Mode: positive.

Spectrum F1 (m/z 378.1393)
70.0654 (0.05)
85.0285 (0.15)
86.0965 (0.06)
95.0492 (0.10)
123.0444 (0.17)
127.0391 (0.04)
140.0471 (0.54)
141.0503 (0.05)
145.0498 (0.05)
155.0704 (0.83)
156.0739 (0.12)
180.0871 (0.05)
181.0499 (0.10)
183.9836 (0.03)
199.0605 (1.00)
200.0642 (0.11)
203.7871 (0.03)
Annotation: Ion formula C15H24NO10+; adduct and structure open. Confidence 1.00. Eluted at 1.0 min.
Assigned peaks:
85.0285 = C4H5O2+
95.0492 = C6H7O+
123.0444 = C7H7O2+
127.0391 = C6H7O3+
140.0471 = C7H8O3+•
145.0498 = C6H9O4+
155.0704 = C8H11O3+
180.0871 = C6H14NO5+
181.0499 = C9H9O4+
199.0605 = C9H11O5+

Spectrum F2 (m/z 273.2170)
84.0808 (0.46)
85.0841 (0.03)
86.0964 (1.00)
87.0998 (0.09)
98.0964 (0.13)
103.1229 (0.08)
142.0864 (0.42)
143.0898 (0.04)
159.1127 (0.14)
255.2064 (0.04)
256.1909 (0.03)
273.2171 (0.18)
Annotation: C14H29N2O3+; most likely C14H28N2O3 as [M+H]+. No structure assigned. Confidence 0.89. Eluted at 1.1 min.
Assigned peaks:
84.0808 = C5H10N+
86.0964 = C5H12N+
98.0964 = C6H12N+
103.1229 = C5H15N2+
142.0864 = C7H12NO2+
159.1127 = C7H15N2O2+
255.2064 = C14H27N2O2+
273.2171 = C14H29N2O3+ precursor

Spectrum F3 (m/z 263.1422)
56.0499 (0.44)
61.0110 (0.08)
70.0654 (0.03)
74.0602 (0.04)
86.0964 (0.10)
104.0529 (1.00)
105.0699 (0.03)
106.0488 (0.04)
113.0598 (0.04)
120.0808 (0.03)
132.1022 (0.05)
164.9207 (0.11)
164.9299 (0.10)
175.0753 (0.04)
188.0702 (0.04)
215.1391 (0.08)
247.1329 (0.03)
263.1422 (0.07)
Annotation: C11H23N2O3S+; most likely C11H22N2O3S as [M+H]+. No structure assigned. Confidence 0.96. Eluted at 1.9 min.
Assigned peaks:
56.0499 = C3H6N+
61.0110 = C2H5S+
74.0602 = C3H8NO+
86.0964 = C5H12N+
104.0529 = C4H10NS+
113.0598 = C6H9O2+
132.1022 = C6H14NO2+
215.1391 = C10H19N2O3+
263.1422 = C11H23N2O3S+ precursor
Candidates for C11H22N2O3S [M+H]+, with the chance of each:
methionylisoleucine, CCC(C)C(NC(=O)C(N)CCSC)C(=O)O, p=0.30
Met-Leu, CSCCC(N)C(=O)NC(CC(C)C)C(=O)O, p=0.17
something else, p=0.53

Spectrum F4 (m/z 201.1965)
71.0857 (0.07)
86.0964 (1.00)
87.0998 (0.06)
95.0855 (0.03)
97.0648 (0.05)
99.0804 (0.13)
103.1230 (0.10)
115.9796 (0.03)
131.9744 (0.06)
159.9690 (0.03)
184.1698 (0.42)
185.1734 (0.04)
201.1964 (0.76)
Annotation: Level 2: C11H24N2O | [M+H]+ | CCCCCC(=O)NCCCCCN. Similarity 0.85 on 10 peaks. Eluted at 2.3 min.
Assigned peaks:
71.0857 = C5H11+ (piece *CCCCC)
86.0964 = C5H12N+ (piece *CCCCCN)
99.0804 = C6H11O+ (piece *C(=O)CCCCC)
103.1230 = C5H15N2+ (piece *NCCCCCN)
184.1698 = C11H22NO+
201.1964 = C11H25N2O+ precursor

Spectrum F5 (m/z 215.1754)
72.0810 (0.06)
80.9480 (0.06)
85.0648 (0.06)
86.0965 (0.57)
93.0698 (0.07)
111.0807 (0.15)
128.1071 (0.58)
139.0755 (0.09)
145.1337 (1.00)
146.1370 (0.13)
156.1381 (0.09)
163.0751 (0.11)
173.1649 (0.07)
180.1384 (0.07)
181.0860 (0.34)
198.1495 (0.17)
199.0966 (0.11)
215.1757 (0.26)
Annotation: Ion formula C11H23N2O2+; adduct and structure open. Confidence 1.00. Eluted at 2.3 min.
Assigned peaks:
72.0810 = C4H10N+
85.0648 = C5H9O+
86.0965 = C5H12N+
93.0698 = C7H9+
111.0807 = C7H11O+
128.1071 = C7H14NO+
145.1337 = C7H17N2O+
156.1381 = C9H18NO+
173.1649 = C9H21N2O+
180.1384 = C11H18NO+
198.1495 = C11H20NO2+
215.1757 = C11H23N2O2+ precursor

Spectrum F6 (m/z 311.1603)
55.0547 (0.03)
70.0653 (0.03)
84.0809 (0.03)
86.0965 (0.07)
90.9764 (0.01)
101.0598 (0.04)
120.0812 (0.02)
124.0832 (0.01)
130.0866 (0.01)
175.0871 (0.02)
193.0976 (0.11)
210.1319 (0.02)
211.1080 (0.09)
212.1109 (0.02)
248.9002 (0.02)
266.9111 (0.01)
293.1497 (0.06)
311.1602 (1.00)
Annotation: Best ion formula, uncertain: C15H23N2O5+. Confidence 0.68. Eluted at 2.3 min.
Assigned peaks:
55.0547 = C4H7+
70.0653 = C4H8N+
84.0809 = C5H10N+
86.0965 = C5H12N+
101.0598 = C5H9O2+
120.0812 = C8H10N+
130.0866 = C6H12NO2+
175.0871 = C10H11N2O+
193.0976 = C10H13N2O2+
211.1080 = C10H15N2O3+
293.1497 = C15H21N2O4+
311.1602 = C15H23N2O5+ precursor
Candidates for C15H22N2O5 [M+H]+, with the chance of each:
5-[[3-(4-carboxybutoxy)-2-pyridinyl]amino]pentanoic acid, O=C(O)CCCCNc1ncccc1OCCCCC(=O)O, p=0.30
O=C(O)CCCCN(CCCCC(=O)O)c1ncccc1O (in silico), p=0.03
something else, p=0.67

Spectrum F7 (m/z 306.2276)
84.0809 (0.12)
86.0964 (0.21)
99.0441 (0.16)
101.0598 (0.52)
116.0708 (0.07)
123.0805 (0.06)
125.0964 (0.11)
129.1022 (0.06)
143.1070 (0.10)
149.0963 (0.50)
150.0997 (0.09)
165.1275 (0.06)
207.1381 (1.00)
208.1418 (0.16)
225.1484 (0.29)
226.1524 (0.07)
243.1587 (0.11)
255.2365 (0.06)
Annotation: Ion formula C15H32NO5+; adduct and structure open. Confidence 0.93. Eluted at 2.4 min.
Assigned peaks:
99.0441 = C5H7O2+
101.0598 = C5H9O2+
123.0805 = C8H11O+
125.0964 = C8H13O+
143.1070 = C8H15O2+
149.0963 = C10H13O+
165.1275 = C11H17O+
207.1381 = C13H19O2+
225.1484 = C13H21O3+
243.1587 = C13H23O4+

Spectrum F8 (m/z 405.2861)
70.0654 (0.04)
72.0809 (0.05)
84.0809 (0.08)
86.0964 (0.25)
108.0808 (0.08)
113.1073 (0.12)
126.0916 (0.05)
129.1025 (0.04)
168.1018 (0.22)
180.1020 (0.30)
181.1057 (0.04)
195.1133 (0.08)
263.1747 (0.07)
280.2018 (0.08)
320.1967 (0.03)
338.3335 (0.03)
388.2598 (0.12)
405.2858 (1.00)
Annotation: Best ion formula, uncertain: C22H37N4O3+. Confidence 0.78. Eluted at 2.6 min.
Assigned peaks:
70.0654 = C4H8N+
72.0809 = C4H10N+
84.0809 = C5H10N+
86.0964 = C5H12N+
108.0808 = C7H10N+
113.1073 = C6H13N2+
126.0916 = C7H12NO+
129.1025 = C6H13N2O+
168.1018 = C9H14NO2+
180.1020 = C10H14NO2+
195.1133 = C10H15N2O2+
263.1747 = C15H23N2O2+
280.2018 = C15H26N3O2+
320.1967 = C17H26N3O3+
388.2598 = C22H34N3O3+
405.2858 = C22H37N4O3+ precursor

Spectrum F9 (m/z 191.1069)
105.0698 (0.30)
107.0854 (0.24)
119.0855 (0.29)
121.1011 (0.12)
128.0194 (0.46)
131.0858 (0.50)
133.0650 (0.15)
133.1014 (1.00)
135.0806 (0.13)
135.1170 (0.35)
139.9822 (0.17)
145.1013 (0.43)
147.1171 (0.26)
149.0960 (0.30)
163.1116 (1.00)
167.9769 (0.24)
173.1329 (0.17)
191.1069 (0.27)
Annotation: Ion formula C12H15O2+; adduct and structure open. Confidence 1.00. Eluted at 2.6 min.
Assigned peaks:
105.0698 = C8H9+
107.0854 = C8H11+
119.0855 = C9H11+
121.1011 = C9H13+
131.0858 = C10H11+
133.0650 = C9H9O+
133.1014 = C10H13+
135.0806 = C9H11O+
135.1170 = C10H15+
145.1013 = C11H13+
147.1171 = C11H15+
149.0960 = C10H13O+
163.1116 = C11H15O+
191.1069 = C12H15O2+ precursor

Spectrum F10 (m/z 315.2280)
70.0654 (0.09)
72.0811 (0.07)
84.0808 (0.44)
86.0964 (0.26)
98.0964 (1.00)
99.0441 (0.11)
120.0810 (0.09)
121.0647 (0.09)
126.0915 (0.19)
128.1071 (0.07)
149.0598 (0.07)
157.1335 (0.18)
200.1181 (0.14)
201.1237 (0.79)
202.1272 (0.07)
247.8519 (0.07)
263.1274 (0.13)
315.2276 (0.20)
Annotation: Ion formula C16H31N2O4+; adduct and structure open. Confidence 0.95. Eluted at 2.7 min.
Assigned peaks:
70.0654 = C4H8N+
72.0811 = C4H10N+
84.0808 = C5H10N+
86.0964 = C5H12N+
98.0964 = C6H12N+
99.0441 = C5H7O2+
120.0810 = C8H10N+
121.0647 = C8H9O+
126.0915 = C7H12NO+
128.1071 = C7H14NO+
149.0598 = C9H9O2+
157.1335 = C8H17N2O+
201.1237 = C9H17N2O3+
315.2276 = C16H31N2O4+ precursor

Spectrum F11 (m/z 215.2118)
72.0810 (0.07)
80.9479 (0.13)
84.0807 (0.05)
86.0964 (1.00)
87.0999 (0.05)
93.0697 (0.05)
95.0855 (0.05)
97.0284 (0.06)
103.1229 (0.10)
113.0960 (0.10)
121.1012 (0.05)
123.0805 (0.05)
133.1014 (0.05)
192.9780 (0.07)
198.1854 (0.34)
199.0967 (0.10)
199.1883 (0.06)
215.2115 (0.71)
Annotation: C12H27N2O+; most likely C12H26N2O as [M+H]+. No structure assigned. Confidence 0.94. Eluted at 2.8 min.
Assigned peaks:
72.0810 = C4H10N+
84.0807 = C5H10N+
86.0964 = C5H12N+
93.0697 = C7H9+
95.0855 = C7H11+
103.1229 = C5H15N2+
113.0960 = C7H13O+
198.1854 = C12H24NO+
215.2115 = C12H27N2O+ precursor

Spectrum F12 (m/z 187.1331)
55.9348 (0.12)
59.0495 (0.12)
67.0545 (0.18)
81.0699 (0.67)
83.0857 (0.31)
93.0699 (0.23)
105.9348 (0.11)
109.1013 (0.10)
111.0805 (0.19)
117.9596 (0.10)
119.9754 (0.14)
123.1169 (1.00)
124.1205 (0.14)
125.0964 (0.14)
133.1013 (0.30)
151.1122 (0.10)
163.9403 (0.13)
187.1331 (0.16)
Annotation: C10H19O3+; most likely C10H18O3 as [M+H]+. No structure assigned. Confidence 0.91. Eluted at 3.4 min.
Assigned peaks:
59.0495 = C3H7O+
67.0545 = C5H7+
81.0699 = C6H9+
83.0857 = C6H11+
93.0699 = C7H9+
109.1013 = C8H13+
111.0805 = C7H11O+
123.1169 = C9H15+
125.0964 = C8H13O+
133.1013 = C10H13+
151.1122 = C10H15O+
187.1331 = C10H19O3+ precursor

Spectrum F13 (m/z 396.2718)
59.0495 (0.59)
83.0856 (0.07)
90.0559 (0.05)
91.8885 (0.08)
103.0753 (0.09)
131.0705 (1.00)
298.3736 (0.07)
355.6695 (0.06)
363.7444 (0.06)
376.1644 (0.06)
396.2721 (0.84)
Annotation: Ion formula C20H39NNaO5+; adduct and structure open. This ion alone may not settle the call. Confidence 0.91. Eluted at 3.5 min.
Assigned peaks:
59.0495 = C3H7O+
83.0856 = C6H11+
90.0559 = C3H8NO2+
103.0753 = C5H11O2+
131.0705 = C6H11O3+
396.2721 = C20H39NNaO5+ precursor

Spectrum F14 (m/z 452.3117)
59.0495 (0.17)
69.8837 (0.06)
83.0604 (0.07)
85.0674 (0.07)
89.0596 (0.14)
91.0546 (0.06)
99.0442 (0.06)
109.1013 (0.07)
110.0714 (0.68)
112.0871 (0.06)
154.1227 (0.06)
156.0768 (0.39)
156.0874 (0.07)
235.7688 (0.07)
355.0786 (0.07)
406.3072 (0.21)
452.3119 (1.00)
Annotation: C24H42N3O5+; most likely C24H41N3O5 as [M+H]+. No structure assigned. Class: Carboxylic acids and derivatives. Confidence 0.89. Eluted at 3.5 min.
Assigned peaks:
59.0495 = C3H7O+
83.0604 = C4H7N2+
91.0546 = C7H7+
99.0442 = C5H7O2+
109.1013 = C8H13+
110.0714 = C5H8N3+
112.0871 = C5H10N3+
154.1227 = C9H16NO+
156.0768 = C6H10N3O2+
406.3072 = C23H40N3O3+
452.3119 = C24H42N3O5+ precursor
Candidates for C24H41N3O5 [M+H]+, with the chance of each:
O=C(O)CCCCCCCCCCCCCCCCC(=O)NC(Cc1cnc[nH]1)C(=O)O (in silico), p=0.12
O=C(CCCCCCCC1OC1CCCCCCCCO)NC(Cc1cnc[nH]1)C(=O)O (in silico), p=0.06
something else, p=0.82

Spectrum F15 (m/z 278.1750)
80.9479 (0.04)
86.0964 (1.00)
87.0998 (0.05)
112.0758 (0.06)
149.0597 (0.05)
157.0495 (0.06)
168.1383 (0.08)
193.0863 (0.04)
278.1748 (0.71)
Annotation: Ion formula C16H24NO3+; adduct and structure open. Confidence 1.00. Eluted at 3.7 min.
Assigned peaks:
86.0964 = C5H12N+
112.0758 = C6H10NO+
149.0597 = C9H9O2+
168.1383 = C10H18NO+
193.0863 = C11H13O3+
278.1748 = C16H24NO3+ precursor

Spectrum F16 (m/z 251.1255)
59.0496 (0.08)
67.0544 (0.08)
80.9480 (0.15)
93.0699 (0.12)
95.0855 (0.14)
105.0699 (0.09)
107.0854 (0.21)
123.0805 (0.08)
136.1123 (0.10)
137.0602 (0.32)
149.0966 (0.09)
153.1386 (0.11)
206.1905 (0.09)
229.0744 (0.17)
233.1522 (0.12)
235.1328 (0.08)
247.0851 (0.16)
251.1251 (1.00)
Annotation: Ion formula C12H20NaO4+; adduct and structure open. This ion alone may not settle the call. Confidence 0.97. Eluted at 3.7 min.
Assigned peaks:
59.0496 = C3H7O+
67.0544 = C5H7+
93.0699 = C7H9+
95.0855 = C7H11+
105.0699 = C8H9+
107.0854 = C8H11+
123.0805 = C8H11O+
137.0602 = C8H9O2+
149.0966 = C10H13O+
251.1251 = C12H20NaO4+ precursor

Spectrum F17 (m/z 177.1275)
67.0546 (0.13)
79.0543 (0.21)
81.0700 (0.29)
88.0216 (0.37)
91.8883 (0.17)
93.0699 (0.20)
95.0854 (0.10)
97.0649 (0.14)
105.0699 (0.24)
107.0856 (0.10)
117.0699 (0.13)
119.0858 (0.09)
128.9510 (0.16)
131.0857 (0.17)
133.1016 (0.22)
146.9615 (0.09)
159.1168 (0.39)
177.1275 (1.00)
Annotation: Ion formula C12H17O+; adduct and structure open. Confidence 1.00. Eluted at 3.9 min.
Assigned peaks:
67.0546 = C5H7+
79.0543 = C6H7+
81.0700 = C6H9+
93.0699 = C7H9+
95.0854 = C7H11+
97.0649 = C6H9O+
105.0699 = C8H9+
107.0856 = C8H11+
117.0699 = C9H9+
119.0858 = C9H11+
131.0857 = C10H11+
133.1016 = C10H13+
159.1168 = C12H15+
177.1275 = C12H17O+ precursor

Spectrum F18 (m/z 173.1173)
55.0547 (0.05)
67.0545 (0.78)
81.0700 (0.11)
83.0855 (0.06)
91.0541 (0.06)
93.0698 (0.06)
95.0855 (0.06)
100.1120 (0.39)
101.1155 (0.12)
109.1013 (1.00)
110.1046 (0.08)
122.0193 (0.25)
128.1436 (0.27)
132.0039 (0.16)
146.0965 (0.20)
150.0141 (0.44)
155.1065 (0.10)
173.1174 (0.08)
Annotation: C9H17O3+; most likely C9H16O3 as [M+H]+. No structure assigned. Confidence 0.94. Eluted at 3.9 min.
Assigned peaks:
55.0547 = C4H7+
67.0545 = C5H7+
81.0700 = C6H9+
83.0855 = C6H11+
91.0541 = C7H7+
93.0698 = C7H9+
95.0855 = C7H11+
109.1013 = C8H13+
155.1065 = C9H15O2+
173.1174 = C9H17O3+ precursor

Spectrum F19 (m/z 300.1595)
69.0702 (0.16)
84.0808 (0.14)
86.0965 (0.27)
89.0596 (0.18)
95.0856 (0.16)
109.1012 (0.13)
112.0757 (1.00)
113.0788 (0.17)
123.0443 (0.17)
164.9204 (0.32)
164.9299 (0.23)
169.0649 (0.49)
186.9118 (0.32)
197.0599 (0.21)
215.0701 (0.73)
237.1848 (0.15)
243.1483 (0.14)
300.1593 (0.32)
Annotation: C18H22NO3+; most likely C18H21NO3 as [M+H]+. No structure assigned. Confidence 0.95. Eluted at 4.0 min.
Assigned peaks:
69.0702 = C5H9+
84.0808 = C5H10N+
86.0965 = C5H12N+
95.0856 = C7H11+
109.1012 = C8H13+
112.0757 = C6H10NO+
123.0443 = C7H7O2+
169.0649 = C12H9O+
197.0599 = C13H9O2+
215.0701 = C13H11O3+
300.1593 = C18H22NO3+ precursor
Candidates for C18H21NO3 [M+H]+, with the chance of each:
O=C(C=CC=CC=Cc1ccc(O)c(O)c1)N1CCCCC1, p=0.44
O=C(CC=CC=Cc1ccc2c(c1)OCO2)N1CCCCC1, p=0.04
something else, p=0.52

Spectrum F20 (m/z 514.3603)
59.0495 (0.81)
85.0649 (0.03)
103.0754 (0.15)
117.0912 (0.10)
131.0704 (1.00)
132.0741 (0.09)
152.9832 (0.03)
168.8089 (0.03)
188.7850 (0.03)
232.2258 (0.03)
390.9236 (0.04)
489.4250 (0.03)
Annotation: C24H52NO10+; most likely C24H48O10 as [M+NH4]+. No structure assigned. Confidence 0.97. Eluted at 4.0 min.
Assigned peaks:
59.0495 = C3H7O+
103.0754 = C5H11O2+
117.0912 = C6H13O2+
131.0704 = C6H11O3+
Candidates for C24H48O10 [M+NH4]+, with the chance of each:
CC(O)COC(C)COC(C)COC(C)COC(C)COC(C)COC(C)COC(C)C(=O)O (in silico), p=0.16
CC(O)COC(C)COC(C)COC(C)C(=O)OC(C)COC(C)COC(C)COC(C)CO, p=0.08
CC(O)COC(C)COC(C)COC(C)COC(C)COC(C)COC(C)COCCC(=O)O, p=0.04
something else, p=0.72

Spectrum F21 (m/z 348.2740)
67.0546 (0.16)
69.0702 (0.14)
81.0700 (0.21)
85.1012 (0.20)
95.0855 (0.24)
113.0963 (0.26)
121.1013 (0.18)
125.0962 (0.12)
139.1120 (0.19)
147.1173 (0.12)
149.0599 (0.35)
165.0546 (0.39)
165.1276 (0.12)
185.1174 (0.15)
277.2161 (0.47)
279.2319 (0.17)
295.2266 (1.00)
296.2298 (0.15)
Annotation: C18H38NO5+; most likely C18H34O5 as [M+NH4]+. No structure assigned. Confidence 0.98. Eluted at 4.5 min.
Assigned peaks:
67.0546 = C5H7+
69.0702 = C5H9+
81.0700 = C6H9+
85.1012 = C6H13+
95.0855 = C7H11+
113.0963 = C7H13O+
121.1013 = C9H13+
125.0962 = C8H13O+
139.1120 = C9H15O+
147.1173 = C11H15+
149.0599 = C9H9O2+
165.1276 = C11H17O+
185.1174 = C10H17O3+
277.2161 = C18H29O2+
295.2266 = C18H31O3+

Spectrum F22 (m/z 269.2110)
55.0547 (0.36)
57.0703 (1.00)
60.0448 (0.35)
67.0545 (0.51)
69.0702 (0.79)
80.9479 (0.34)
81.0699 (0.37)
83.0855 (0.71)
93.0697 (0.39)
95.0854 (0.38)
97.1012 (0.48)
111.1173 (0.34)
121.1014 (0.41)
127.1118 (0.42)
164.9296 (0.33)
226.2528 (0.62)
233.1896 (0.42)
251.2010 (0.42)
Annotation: Ion formula C16H29O3+; adduct and structure open. Confidence 0.99. Eluted at 4.6 min.
Assigned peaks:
55.0547 = C4H7+
57.0703 = C4H9+
67.0545 = C5H7+
69.0702 = C5H9+
81.0699 = C6H9+
83.0855 = C6H11+
93.0697 = C7H9+
95.0854 = C7H11+
97.1012 = C7H13+
111.1173 = C8H15+
121.1014 = C9H13+
127.1118 = C8H15O+
233.1896 = C16H25O+
251.2010 = C16H27O2+

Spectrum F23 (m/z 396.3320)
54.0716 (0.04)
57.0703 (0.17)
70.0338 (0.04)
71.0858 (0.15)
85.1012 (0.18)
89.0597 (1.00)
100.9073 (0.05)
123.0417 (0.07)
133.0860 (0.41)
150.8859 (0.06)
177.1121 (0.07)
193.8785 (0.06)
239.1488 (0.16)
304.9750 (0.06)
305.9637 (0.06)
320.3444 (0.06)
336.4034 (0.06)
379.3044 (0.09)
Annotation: C20H46NO6+; most likely C20H42O6 as [M+NH4]+. No structure assigned. Confidence 0.95. Eluted at 5.4 min.
Assigned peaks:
57.0703 = C4H9+
71.0858 = C5H11+
85.1012 = C6H13+
89.0597 = C4H9O2+
133.0860 = C6H13O3+
177.1121 = C8H17O4+
239.1488 = C10H23O6+
379.3044 = C20H43O6+
Candidates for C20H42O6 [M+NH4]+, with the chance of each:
2-[2-[2-[2-(2-decoxyethoxy)ethoxy]ethoxy]ethoxy]ethanol, CCCCCCCCCCOCCOCCOCCOCCOCCO, p=0.52
CCCCC(C)CCCCOCCOCCOCCOCCOCCO, p=0.06
CCCCCCC(C)CCOCCOCCOCCOCCOCCO, p=0.05
CC(C)CCCCCCCOCCOCCOCCOCCOCCO, p=0.04
CCCCCC(C)CCCOCCOCCOCCOCCOCCO, p=0.04
something else, p=0.29

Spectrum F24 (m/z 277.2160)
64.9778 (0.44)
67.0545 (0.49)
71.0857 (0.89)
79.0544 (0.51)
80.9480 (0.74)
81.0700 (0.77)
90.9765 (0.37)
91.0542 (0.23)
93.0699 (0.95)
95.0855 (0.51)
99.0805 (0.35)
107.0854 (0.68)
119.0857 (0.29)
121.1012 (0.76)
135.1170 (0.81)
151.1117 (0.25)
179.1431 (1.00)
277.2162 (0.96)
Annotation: Ion formula C18H29O2+; adduct and structure open. Confidence 1.00. Eluted at 5.5 min.
Assigned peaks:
67.0545 = C5H7+
71.0857 = C5H11+
79.0544 = C6H7+
81.0700 = C6H9+
91.0542 = C7H7+
93.0699 = C7H9+
95.0855 = C7H11+
99.0805 = C6H11O+
107.0854 = C8H11+
119.0857 = C9H11+
121.1012 = C9H13+
135.1170 = C10H15+
151.1117 = C10H15O+
179.1431 = C12H19O+
277.2162 = C18H29O2+ precursor

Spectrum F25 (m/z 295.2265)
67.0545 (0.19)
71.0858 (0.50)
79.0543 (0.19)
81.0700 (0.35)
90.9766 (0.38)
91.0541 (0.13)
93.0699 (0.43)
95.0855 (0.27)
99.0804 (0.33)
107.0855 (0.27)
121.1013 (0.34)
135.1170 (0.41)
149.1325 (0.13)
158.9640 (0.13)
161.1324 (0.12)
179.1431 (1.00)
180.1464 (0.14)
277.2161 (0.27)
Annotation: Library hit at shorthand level: FA 18:3;O | C18H30O3 | [M+H]+. Eluted at 5.5 min.
Assigned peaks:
67.0545 = C5H7+
71.0858 = C5H11+
79.0543 = C6H7+
81.0700 = C6H9+
91.0541 = C7H7+
93.0699 = C7H9+
95.0855 = C7H11+
99.0804 = C6H11O+
107.0855 = C8H11+
121.1013 = C9H13+
135.1170 = C10H15+
149.1325 = C11H17+
161.1324 = C12H17+
179.1431 = C12H19O+
277.2161 = C18H29O2+

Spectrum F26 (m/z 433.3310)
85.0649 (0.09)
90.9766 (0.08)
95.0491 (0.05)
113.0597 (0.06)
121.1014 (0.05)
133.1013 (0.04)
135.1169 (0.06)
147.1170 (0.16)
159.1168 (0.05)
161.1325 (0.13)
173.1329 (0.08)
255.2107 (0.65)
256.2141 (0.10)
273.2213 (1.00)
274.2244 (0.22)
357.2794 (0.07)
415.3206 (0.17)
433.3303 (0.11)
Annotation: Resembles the [M+H]+ spectrum of Tigogenin (CC1CCC2(OC1)OC1CC3C4CCC5CC(O)CCC5(C)C4CCC3(C)C1C2C, m/z 417.3363); the precursor differs by +O. That gives C27H44O4 ([M+H]+). Treat the relationship as a lead only. Eluted at 5.8 min.
Assigned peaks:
85.0649 = C5H9O+
95.0491 = C6H7O+
121.1014 = C9H13+
133.1013 = C10H13+
135.1169 = C10H15+
147.1170 = C11H15+
159.1168 = C12H15+
161.1325 = C12H17+
173.1329 = C13H17+
255.2107 = C19H27+
273.2213 = C19H29O+
433.3303 = C27H45O4+ precursor

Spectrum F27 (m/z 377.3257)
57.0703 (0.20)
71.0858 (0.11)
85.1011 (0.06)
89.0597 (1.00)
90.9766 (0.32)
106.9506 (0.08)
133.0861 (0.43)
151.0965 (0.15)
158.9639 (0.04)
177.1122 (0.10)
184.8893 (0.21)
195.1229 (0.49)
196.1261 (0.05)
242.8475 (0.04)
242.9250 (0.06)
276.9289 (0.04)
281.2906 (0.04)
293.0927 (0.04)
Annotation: C21H45O5+; most likely C21H44O5 as [M+H]+. No structure assigned. Class: Organooxygen compounds. Confidence 0.96. Eluted at 6.3 min.
Assigned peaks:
57.0703 = C4H9+
71.0858 = C5H11+
85.1011 = C6H13+
151.0965 = C6H15O4+
195.1229 = C8H19O5+
Candidates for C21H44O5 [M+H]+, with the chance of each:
2-[2-[2-(2-tridecoxyethoxy)ethoxy]ethoxy]ethanol, CCCCCCCCCCCCCOCCOCCOCCOCCO, p=0.46
2-[2-[2-[2-(11-methyldodecoxy)ethoxy]ethoxy]ethoxy]ethanol, CC(C)CCCCCCCCCCOCCOCCOCCOCCO, p=0.03
something else, p=0.51

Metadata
Organism: Homo sapiens
Mass spectrometer: Q Exactive
This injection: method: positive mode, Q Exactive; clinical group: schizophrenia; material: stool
Title: Schizophrenia and aging study
